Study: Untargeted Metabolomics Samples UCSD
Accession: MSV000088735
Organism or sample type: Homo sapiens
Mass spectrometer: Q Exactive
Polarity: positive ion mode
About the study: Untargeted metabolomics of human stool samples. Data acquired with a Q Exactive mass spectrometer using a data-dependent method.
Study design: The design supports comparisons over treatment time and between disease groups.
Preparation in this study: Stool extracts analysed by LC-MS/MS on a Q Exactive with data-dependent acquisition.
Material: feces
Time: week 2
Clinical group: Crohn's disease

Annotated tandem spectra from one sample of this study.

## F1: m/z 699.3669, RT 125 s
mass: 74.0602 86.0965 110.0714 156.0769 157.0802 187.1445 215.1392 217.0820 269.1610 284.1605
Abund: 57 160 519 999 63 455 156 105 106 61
label: [C3H8NO+] [C5H12N+] [C5H8N3+] [C6H10N3O2+] - [C9H19N2O2+] [C10H19N2O3+] [C8H13N2O5+] [C12H21N4O3+] [C13H22N3O4+]
Identity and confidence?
Composition C30H51N8O11+; not identified further.

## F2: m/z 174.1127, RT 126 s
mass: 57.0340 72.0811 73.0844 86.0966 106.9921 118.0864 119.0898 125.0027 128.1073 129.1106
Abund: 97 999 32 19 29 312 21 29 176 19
label: [C3H5O+] [C4H10N+] - - - [C5H12NO2+ (C3H4O lost)] - - [C7H14NO+ (CH2O2 lost)] -
Which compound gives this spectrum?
Ion C8H16NO3+, likely [M+H]+ of C8H15NO3; structure open. Likely class: Carboxylic acids and derivatives.
Chance of each structure for C8H15NO3 [M+H]+: 3-methyl-2-(propanoylamino)butanoic acid, CCC(=O)NC(C(=O)O)C(C)C: 31%; 2-(propanoylamino)pentanoic acid, CCCC(NC(=O)CC)C(=O)O: 8%; something else: 61%

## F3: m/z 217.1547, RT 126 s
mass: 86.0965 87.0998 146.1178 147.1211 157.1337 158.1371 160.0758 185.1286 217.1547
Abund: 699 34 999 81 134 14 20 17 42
label: [C5H12N+] - [C7H16NO2+ (C3H5NO lost)] - [C8H17N2O+ (C2H4O2 lost)] - - - [C10H21N2O3+ precursor]
Identity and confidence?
Ion C10H21N2O3+, likely [M+H]+ of C10H20N2O3; structure open. Likely class: Carboxylic acids and derivatives.

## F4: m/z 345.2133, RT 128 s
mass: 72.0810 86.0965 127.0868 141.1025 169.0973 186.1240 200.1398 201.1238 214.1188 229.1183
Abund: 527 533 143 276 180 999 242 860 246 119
label: [C4H10N+] [C5H12N+] [C6H11N2O+] [C7H13N2O+] [C8H13N2O2+] [C8H16N3O2+] [C9H18N3O2+] [C9H17N2O3+] [C9H16N3O3+] [C10H17N2O4+]
Best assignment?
Ion C15H29N4O5+, likely [M+H]+ of C15H28N4O5; structure open.

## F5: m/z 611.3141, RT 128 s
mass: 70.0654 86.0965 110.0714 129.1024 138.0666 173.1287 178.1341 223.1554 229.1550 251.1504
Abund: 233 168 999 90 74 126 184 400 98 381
label: [C4H8N+] [C5H12N+] [C5H8N3+] [C6H13N2O+] [C6H8N3O+] [C8H17N2O2+] [C10H16N3+] [C11H19N4O+] [C11H21N2O3+] [C12H19N4O2+]
Best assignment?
Ion C26H43N8O9+, likely [M+H]+ of C26H42N8O9; structure open.

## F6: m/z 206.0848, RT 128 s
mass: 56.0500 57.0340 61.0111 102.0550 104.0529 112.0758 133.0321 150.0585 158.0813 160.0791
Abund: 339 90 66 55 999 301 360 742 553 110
label: [C3H6N+] [C3H5O+] [C2H5S+] [C4H8NO2+] [C4H10NS+] [C6H10NO+ (C2H6O2S lost)] [C5H9O2S+ from *C(CCSC)C(=O)O] [C5H12NO2S+ from *NC(CCSC)C(=O)O] [C7H12NO3+ (CH4S lost)] [C7H14NOS+ (CH2O2 lost)]
Annotation?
C8H15NO3S, [M+H]+, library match (level 2). SMILES CCC(=O)NC(CCSC)C(=O)O

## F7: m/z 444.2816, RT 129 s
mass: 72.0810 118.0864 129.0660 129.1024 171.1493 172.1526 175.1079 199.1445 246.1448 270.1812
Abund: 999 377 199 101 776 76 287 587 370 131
label: [C4H10N+] [C5H12NO2+] [C5H9N2O2+] [C6H13N2O+] [C9H19N2O+] - [C7H15N2O3+] [C10H19N2O2+] [C10H20N3O4+] [C13H24N3O3+]
Identity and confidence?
Ion C20H38N5O6+, likely [M+H]+ of C20H37N5O6; structure open. Likely class: Polypeptides.
Chance of each structure for C20H37N5O6 [M+H]+: CC(NC(=O)C(NC(=O)C(N)C(C)C)C(C)C)C(=O)NCC(=O)NC(C(=O)O)C(C)C (in silico): 21%; something else: 79%

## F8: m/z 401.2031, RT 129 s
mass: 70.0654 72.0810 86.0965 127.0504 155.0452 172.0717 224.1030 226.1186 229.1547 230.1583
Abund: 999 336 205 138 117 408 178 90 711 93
label: [C4H8N+] [C4H10N+] [C5H12N+] [C5H7N2O2+] [C6H7N2O3+] [C6H10N3O3+] [C10H14N3O3+] [C10H16N3O3+] [C11H21N2O3+] -
What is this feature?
Ion C17H29N4O7+, likely [M+H]+ of C17H28N4O7; structure open. Likely class: Polypeptides.
Chance of each structure for C17H28N4O7 [M+H]+: CCC(C)C(NC(=O)C1CCCN1C(=O)CNC(=O)C(N)CC(=O)O)C(=O)O (in silico): 9%; CC(C)CC(NC(=O)C1CCCN1C(=O)CNC(=O)C(N)CC(=O)O)C(=O)O (in silico): 4%; something else: 87%

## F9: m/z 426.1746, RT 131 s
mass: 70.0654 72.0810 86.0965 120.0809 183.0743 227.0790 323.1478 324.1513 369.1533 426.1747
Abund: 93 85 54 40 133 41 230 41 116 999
label: [C4H8N+] [C4H10N+] [C5H12N+] [C8H10N+] [C6H12N2NaO3+] [C11H12N2NaO2+] [C16H20N4NaO2+] - [C17H22N4NaO4+ (C2H3NO lost)] [C19H25N5NaO5+ precursor]
Best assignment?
Ion C19H25N5NaO5+, likely [M+Na]+ of C19H25N5O5; structure open. Likely class: Polypeptides.
Chance of each structure for C19H25N5O5 [M+Na]+: CC(N)C(=O)NC(C)C(=O)NC(Cc1c[nH]c2ccccc12)C(=O)NCC(=O)O (in silico): 21%; something else: 79%

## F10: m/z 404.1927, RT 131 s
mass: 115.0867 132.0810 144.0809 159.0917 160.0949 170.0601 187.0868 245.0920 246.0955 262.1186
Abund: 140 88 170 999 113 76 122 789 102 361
label: [C5H11N2O+] [C9H10N+] [C10H10N+] [C10H11N2+] - [C11H8NO+] [C11H11N2O+] [C13H13N2O3+] - [C13H16N3O3+]
Identity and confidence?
Ion C19H26N5O5+, likely [M+H]+ of C19H25N5O5; structure open. Likely class: Polypeptides.
Chance of each structure for C19H25N5O5 [M+H]+: CC(N)C(=O)NC(C)C(=O)NC(Cc1c[nH]c2ccccc12)C(=O)NCC(=O)O (in silico): 22%; something else: 78%

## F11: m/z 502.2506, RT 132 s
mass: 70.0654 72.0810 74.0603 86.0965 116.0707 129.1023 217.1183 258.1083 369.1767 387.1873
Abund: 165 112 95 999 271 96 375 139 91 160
label: [C4H8N+] [C4H10N+] [C3H8NO+] [C5H12N+] [C5H10NO2+] [C6H13N2O+] [C9H17N2O4+] [C10H16N3O5+] [C16H25N4O6+] [C16H27N4O7+]
Annotation?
Ion C21H36N5O9+, likely [M+H]+ of C21H35N5O9; structure open. Likely class: Polypeptides.

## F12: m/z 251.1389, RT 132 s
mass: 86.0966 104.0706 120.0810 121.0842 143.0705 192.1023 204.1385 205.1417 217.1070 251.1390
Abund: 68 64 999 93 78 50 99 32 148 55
label: [C5H12N+] [C4H10NO2+] [C8H10N+] - [C7H11O3+] [C11H14NO2+ (C2H5NO lost)] - - - [C13H19N2O3+ precursor]
Identity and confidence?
Ion C13H19N2O3+, likely [M+H]+ of C13H18N2O3; structure open. Likely class: Carboxylic acids and derivatives.

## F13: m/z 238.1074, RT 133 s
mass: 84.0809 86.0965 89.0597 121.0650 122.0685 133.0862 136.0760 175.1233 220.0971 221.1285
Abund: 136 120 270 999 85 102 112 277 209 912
label: [C5H10N+] [C5H12N+] [C4H9O2+] [C8H9O+] - [C6H13O3+] [C8H10NO+] - [C12H14NO3+ (H2O lost)] -
What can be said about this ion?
Ion C12H16NO4+, likely [M+H]+ of C12H15NO4; structure open.

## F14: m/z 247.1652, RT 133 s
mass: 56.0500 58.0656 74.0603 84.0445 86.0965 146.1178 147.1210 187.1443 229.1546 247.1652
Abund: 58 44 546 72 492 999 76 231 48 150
label: [C3H6N+] [C3H8N+] [C3H8NO+] [C4H6NO+] [C5H12N+] [C7H16NO2+] - [C9H19N2O2+ (C2H4O2 lost)] [C11H21N2O3+ (H2O lost)] [C11H23N2O4+ precursor]
Best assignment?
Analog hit: Thr-Ile | CCC(C)C(NC(=O)C(N)C(C)O)C(=O)O | [M+H]+ | delta +14.0157 | +CH2. Ion C11H23N2O4+, neutral C11H22N2O4. Suggests one more CH2 (methylated form or homolog). The formula is firmer than the structure.

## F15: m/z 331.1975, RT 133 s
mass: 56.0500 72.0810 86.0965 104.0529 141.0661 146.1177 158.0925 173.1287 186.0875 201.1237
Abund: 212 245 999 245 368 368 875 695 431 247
label: [C3H6N+] [C4H10N+] [C5H12N+] - [C6H9N2O2+] [C7H16NO2+] [C6H12N3O2+] [C8H17N2O2+] [C7H12N3O3+] [C9H17N2O3+]
What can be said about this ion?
Ion C14H27N4O5+, likely [M+H]+ of C14H26N4O5; structure open.

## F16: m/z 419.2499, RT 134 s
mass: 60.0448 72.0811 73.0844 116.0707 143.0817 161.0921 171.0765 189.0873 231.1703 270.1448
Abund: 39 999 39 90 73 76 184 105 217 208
label: - [C4H10N+] - [C5H10NO2+] [C6H11N2O2+] [C6H13N2O3+] [C7H11N2O3+] [C7H13N2O4+] [C11H23N2O3+] [C12H20N3O4+]
What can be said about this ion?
Ion C18H35N4O7+, likely [M+H]+ of C18H34N4O7; structure open. Likely class: Carboxylic acids and derivatives.
Chance of each structure for C18H34N4O7 [M+H]+: CC(C)CC(NC(=O)C(NC(=O)C(NC(=O)C(N)CO)C(C)O)C(C)C)C(=O)O: 22%; CCC(C)C(NC(=O)C(NC(=O)C(NC(=O)C(N)CO)C(C)O)C(C)C)C(=O)O (in silico): 3%; something else: 75%

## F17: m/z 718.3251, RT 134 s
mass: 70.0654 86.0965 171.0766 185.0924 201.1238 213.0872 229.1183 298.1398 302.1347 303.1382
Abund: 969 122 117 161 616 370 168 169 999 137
label: [C4H8N+] [C5H12N+] [C7H11N2O3+] [C8H13N2O3+] [C9H17N2O3+] [C9H13N2O4+] [C10H17N2O4+] [C13H20N3O5+] [C12H20N3O6+] -
Annotation?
Ion C29H48N7O14+, likely [M+H]+ of C29H47N7O14; structure open. Likely class: Polypeptides.
Chance of each structure for C29H47N7O14 [M+H]+: CC(C)CC(NC(=O)C(N)CC(=O)O)C(=O)NC(CO)C(=O)NC(C(=O)N1CCCC1C(=O)NC(CC(=O)O)C(=O)NC(C)C(=O)O)C(C)O (in silico): 14%; something else: 86%

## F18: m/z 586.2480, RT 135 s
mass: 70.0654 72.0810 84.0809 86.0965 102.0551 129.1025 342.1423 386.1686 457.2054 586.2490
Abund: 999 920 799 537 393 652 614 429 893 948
label: [C4H8N+] [C4H10N+] [C5H10N+] [C5H12N+] [C4H8NO2+] [C6H13N2O+] - - [C21H30N4NaO6+] [C26H37N5NaO9+ precursor]
Best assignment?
Ion C26H37N5NaO9+, likely [M+Na]+ of C26H37N5O9; structure open. Likely class: Polypeptides. Another ion of the same compound would help confirm this.

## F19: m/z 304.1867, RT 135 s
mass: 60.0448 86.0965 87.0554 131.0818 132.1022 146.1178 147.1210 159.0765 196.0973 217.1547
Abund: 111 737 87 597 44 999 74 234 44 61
label: [C2H6NO+] [C5H12N+] [C3H7N2O+] [C5H11N2O2+] [C6H14NO2+] [C7H16NO2+] - [C6H11N2O3+] [C10H14NO3+] [C10H21N2O3+ (C3H5NO2 lost)]
Identity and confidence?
Ion C13H26N3O5+, likely [M+H]+ of C13H25N3O5; structure open. Likely class: Polypeptides.

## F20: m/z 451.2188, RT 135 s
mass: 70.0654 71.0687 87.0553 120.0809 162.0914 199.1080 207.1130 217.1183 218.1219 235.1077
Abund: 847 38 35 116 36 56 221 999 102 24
label: [C4H8N+] - - [C8H10N+] - [C9H15N2O3+] [C11H15N2O2+] [C9H17N2O4+] - -
What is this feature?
Composition C21H31N4O7+; not identified further. Likely class: Polypeptides.

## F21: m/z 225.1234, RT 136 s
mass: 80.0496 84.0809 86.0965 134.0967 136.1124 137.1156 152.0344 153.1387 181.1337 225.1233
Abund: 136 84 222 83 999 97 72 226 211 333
label: [C5H6N+] [C5H10N+] [C5H12N+] [C9H12N+ (C2H5NO3 lost)] [C9H14N+ (C2H3NO3 lost)] - [C7H6NO3+ (C4H11N lost)] [C9H17N2+ (C2O3 lost)] [C10H17N2O+ (CO2 lost)] [C11H17N2O3+ precursor]
Annotation?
Ion C11H17N2O3+, likely [M+H]+ of C11H16N2O3; structure open.
Chance of each structure for C11H16N2O3 [M+H]+: NCCCCCn1c(C=O)ccc1C(=O)O (in silico): 12%; something else: 88%

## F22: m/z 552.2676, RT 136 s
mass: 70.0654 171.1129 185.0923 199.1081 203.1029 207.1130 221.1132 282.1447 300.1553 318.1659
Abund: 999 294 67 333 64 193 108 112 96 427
label: [C4H8N+] [C8H15N2O2+] [C8H13N2O3+] [C9H15N2O3+] [C8H15N2O4+] [C11H15N2O2+] [C8H17N2O5+] [C13H20N3O4+] [C13H22N3O5+] [C13H24N3O6+]
Identity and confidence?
Ion C25H38N5O9+, likely [M+H]+ of C25H37N5O9; structure open. Likely class: Polypeptides.
Chance of each structure for C25H37N5O9 [M+H]+: CC(O)C(NC(=O)C(NC(=O)C1CCCN1C(=O)C(Cc1ccccc1)NC(=O)C(N)CO)C(C)O)C(=O)O (in silico): 20%; something else: 80%

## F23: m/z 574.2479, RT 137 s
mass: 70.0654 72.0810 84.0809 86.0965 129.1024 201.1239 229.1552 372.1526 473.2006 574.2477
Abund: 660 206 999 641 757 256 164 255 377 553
label: [C4H8N+] [C4H10N+] [C5H10N+] [C5H12N+] [C6H13N2O+] [C9H17N2O3+] [C11H21N2O3+] - [C21H30N4NaO7+] [C25H37N5NaO9+ precursor]
What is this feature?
Ion C25H37N5NaO9+, likely [M+Na]+ of C25H37N5O9; structure open. Likely class: Polypeptides.

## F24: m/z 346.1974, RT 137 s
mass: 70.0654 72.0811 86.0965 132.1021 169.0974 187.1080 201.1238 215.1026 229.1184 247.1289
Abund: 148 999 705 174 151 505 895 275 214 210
label: [C4H8N+] [C4H10N+] [C5H12N+] [C6H14NO2+] [C8H13N2O2+] [C8H15N2O3+] [C9H17N2O3+] [C9H15N2O4+] [C10H17N2O4+] [C10H19N2O5+ (C5H9NO lost)]
Identity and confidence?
Ion C15H28N3O6+, likely [M+H]+ of C15H27N3O6; structure open. Likely class: Polypeptides.
Chance of each structure for C15H27N3O6 [M+H]+: Val-Asp-Ile, CCC(C)C(NC(=O)C(CC(=O)O)NC(=O)C(N)C(C)C)C(=O)O: 9%; Val-Asp-Leu, CC(C)CC(NC(=O)C(CC(=O)O)NC(=O)C(N)C(C)C)C(=O)O: 7%; something else: 84%

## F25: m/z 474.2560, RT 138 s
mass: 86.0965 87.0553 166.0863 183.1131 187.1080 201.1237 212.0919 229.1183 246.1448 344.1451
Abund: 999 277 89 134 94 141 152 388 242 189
label: [C5H12N+] [C3H7N2O+] [C9H12NO2+] [C9H15N2O2+] [C8H15N2O3+] [C9H17N2O3+] [C10H14NO4+] [C10H17N2O4+] [C10H20N3O4+] [C14H22N3O7+]
What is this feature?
Ion C20H36N5O8+, likely [M+H]+ of C20H35N5O8; structure open.

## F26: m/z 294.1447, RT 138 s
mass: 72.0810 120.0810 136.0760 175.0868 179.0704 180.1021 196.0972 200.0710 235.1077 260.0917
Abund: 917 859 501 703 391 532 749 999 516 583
label: [C4H10N+] [C8H10N+] - [C10H11N2O+] - [C10H14NO2+] - [C12H10NO2+ (C2H10N2O2 lost)] [C12H15N2O3+ (C2H5NO lost)] -
Which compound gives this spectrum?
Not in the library, but it fragments like asparaginyl-phenylalanine (NC(=O)CC(N)C(=O)NC(Cc1ccccc1)C(=O)O) offset by +14.0157 = +CH2. Formula C14H19N3O4, [M+H]+. The link is tentative.

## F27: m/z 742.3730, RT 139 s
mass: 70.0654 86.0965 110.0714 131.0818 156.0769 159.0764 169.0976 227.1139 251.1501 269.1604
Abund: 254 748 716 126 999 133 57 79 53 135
label: [C4H8N+] [C5H12N+] [C5H8N3+] [C5H11N2O2+] [C6H10N3O2+] [C6H11N2O3+] [C8H13N2O2+] [C9H15N4O3+] - -
What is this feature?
Composition C31H52N9O12+; not identified further. Likely class: Polypeptides.

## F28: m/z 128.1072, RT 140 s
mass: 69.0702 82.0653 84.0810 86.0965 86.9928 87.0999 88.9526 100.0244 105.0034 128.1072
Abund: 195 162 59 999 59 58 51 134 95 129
label: [C5H9+ (C2H5NO lost)] [C5H8N+ (C2H6O lost)] [C5H10N+ (C2H4O lost)] [C5H12N+ (C2H2O lost)] - - - - - [C7H14NO+ precursor]
Best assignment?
Composition C7H14NO+; not identified further.
Chance of each structure for C7H13NO [M+H]+: N-pent-4-enylacetamide, C=CCCCNC(C)=O: 15%; N-[(E)-pent-2-en-2-yl]acetamide, CCC=C(C)NC(C)=O: 3%; something else: 82%

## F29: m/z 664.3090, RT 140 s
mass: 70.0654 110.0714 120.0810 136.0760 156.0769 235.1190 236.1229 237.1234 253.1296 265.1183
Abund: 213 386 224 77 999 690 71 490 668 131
label: [C4H8N+] [C5H8N3+] [C8H10N+] [C8H10NO+] [C6H10N3O2+] [C11H15N4O2+] - [C12H17N2O3+] [C11H17N4O3+] [C13H17N2O4+]
Which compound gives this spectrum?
Ion C33H42N7O8+, likely [M+H]+ of C33H41N7O8; structure open. Likely class: Polypeptides.
Chance of each structure for C33H41N7O8 [M+H]+: CC(O)C(N)C(=O)NC(Cc1ccc(O)cc1)C(=O)NC(Cc1ccccc1)C(=O)N1CCCC1C(=O)NC(Cc1cnc[nH]1)C(=O)O (in silico): 21%; something else: 79%

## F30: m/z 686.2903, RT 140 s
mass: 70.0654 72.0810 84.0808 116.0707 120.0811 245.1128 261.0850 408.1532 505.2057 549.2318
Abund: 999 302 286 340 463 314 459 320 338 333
label: [C4H8N+] [C4H10N+] [C5H10N+] [C5H10NO2+] [C8H10N+] - [C11H14N2NaO4+] - - [C27H34N4NaO7+]
Annotation?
Ion C33H41N7NaO8+, likely [M+Na]+ of C33H41N7O8; structure open. Likely class: Polypeptides. Another ion of the same compound would help confirm this.

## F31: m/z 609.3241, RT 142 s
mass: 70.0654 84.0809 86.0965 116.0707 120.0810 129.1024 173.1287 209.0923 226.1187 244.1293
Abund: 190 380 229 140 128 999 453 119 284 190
label: [C4H8N+] [C5H10N+] [C5H12N+] [C5H10NO2+] [C8H10N+] [C6H13N2O+] [C8H17N2O2+] [C10H13N2O3+] [C10H16N3O3+] [C10H18N3O4+]
What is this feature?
Ion C28H45N6O9+, likely [M+H]+ of C28H44N6O9; structure open.

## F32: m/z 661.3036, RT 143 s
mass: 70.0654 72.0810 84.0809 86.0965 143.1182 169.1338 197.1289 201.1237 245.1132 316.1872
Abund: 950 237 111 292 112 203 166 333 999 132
label: [C4H8N+] [C4H10N+] [C5H10N+] [C5H12N+] [C7H15N2O+] [C9H17N2O+] [C10H17N2O2+] [C9H17N2O3+] [C10H17N2O5+] [C14H26N3O5+]
What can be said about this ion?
Ion C27H45N6O13+, likely [M+H]+ of C27H44N6O13; structure open. Likely class: Polypeptides.
Chance of each structure for C27H44N6O13 [M+H]+: CC(C)CC(NC(=O)C(N)CC(=O)O)C(=O)NC(CO)C(=O)NC(C(=O)N1CCCC1C(=O)NC(CCC(=O)O)C(=O)O)C(C)O (in silico): 12%; something else: 88%

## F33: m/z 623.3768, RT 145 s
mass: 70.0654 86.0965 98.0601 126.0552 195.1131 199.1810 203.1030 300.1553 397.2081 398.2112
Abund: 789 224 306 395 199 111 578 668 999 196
label: [C4H8N+] [C5H12N+] [C5H8NO+] [C6H8NO2+] [C10H15N2O2+] [C11H23N2O+] [C8H15N2O4+] [C13H22N3O5+] [C18H29N4O6+] -
Best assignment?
Ion C30H51N6O8+, likely [M+H]+ of C30H50N6O8; structure open. Likely class: Polypeptides.

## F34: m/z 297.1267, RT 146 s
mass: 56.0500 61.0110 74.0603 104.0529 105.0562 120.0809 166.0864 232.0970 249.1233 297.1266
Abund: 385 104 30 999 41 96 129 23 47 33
label: [C3H6N+] [C2H5S+] [C3H8NO+] [C4H10NS+ from *C(N)CCSC] - [C8H10N+ phenylalanine immonium] [C9H12NO2+ from *NC(Cc1ccccc1)C(=O)O] [C13H14NO3+ (CH7NS lost)] [C13H17N2O3+ (CH4S lost)] [C14H21N2O3S+ precursor]
What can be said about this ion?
[M+H]+, C14H20N2O3S, CSCCC(N)C(=O)NC(Cc1ccccc1)C(=O)O, H-Met-Phe-OH [level 2]. Class: Carboxylic acids and derivatives.

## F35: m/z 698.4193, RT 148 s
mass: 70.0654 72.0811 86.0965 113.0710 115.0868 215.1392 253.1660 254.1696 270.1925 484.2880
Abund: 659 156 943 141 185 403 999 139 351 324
label: [C4H8N+] [C4H10N+] [C5H12N+] [C5H9N2O+] [C5H11N2O+] [C10H19N2O3+] [C12H21N4O2+] - [C12H24N5O2+] [C21H38N7O6+]
What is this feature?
Ion C31H56N9O9+, likely [M+H]+ of C31H55N9O9; structure open. Likely class: Polypeptides.

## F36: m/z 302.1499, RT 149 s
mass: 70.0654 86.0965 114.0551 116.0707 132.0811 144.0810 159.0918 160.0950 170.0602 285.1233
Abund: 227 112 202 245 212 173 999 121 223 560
label: [C4H8N+] [C5H12N+] [C5H8NO2+] [C5H10NO2+] [C9H10N+] [C10H10N+] [C10H11N2+] - [C11H8NO+] [C16H17N2O3+ (NH3 lost)]
Annotation?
[M+H]+ of C16H19N3O3: trp-pro, NC(Cc1c[nH]c2ccccc12)C(=O)N1CCCC1C(=O)O, or an isomer much like it. Likely class: Carboxylic acids and derivatives.
Chance of each structure for C16H19N3O3 [M+H]+: trp-pro, NC(Cc1c[nH]c2ccccc12)C(=O)N1CCCC1C(=O)O: 91%; something else: 9%

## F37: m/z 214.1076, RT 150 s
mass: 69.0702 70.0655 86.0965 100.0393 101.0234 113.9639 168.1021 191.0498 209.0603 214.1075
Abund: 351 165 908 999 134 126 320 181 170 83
label: [C5H9+] [C4H8N+] [C5H12N+] [C4H6NO2+] [C4H5O3+] - [C9H14NO2+ (CH2O2 lost)] - - [C10H16NO4+ precursor]
What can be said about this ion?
Composition C10H16NO4+; not identified further. Likely class: Carboxylic acids and derivatives.

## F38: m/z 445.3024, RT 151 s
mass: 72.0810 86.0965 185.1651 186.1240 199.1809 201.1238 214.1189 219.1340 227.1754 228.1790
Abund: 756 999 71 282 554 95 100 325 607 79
label: [C4H10N+] [C5H12N+] [C10H21N2O+] [C8H16N3O2+] [C11H23N2O+] [C9H17N2O3+] [C9H16N3O3+] [C9H19N2O4+] [C12H23N2O2+] -
Identity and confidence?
Ion C21H41N4O6+, likely [M+H]+ of C21H40N4O6; structure open.
